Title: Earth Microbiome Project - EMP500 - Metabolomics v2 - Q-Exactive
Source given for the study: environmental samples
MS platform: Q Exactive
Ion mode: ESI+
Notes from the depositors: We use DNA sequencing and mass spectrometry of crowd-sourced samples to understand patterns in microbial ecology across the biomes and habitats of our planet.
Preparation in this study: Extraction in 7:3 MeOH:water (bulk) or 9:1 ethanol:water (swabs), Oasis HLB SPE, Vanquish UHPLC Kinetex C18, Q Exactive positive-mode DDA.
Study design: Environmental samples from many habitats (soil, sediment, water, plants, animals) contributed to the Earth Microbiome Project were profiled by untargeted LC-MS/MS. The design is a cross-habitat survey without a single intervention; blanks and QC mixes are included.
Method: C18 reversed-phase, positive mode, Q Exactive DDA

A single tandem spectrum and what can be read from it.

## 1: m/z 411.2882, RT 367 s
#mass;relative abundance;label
411.288;999;precursor
95.085;587;C7H11+
393.278;464;C27H37O2+
109.101;410;C8H13+
81.070;270;C6H9+
175.075;249;C11H11O2+
123.117;242;
107.085;230;C8H11+
135.117;223;
121.101;212;

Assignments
1 (411.2882): Formula only (level 4): ion C27H39O3+; adduct uncertain.
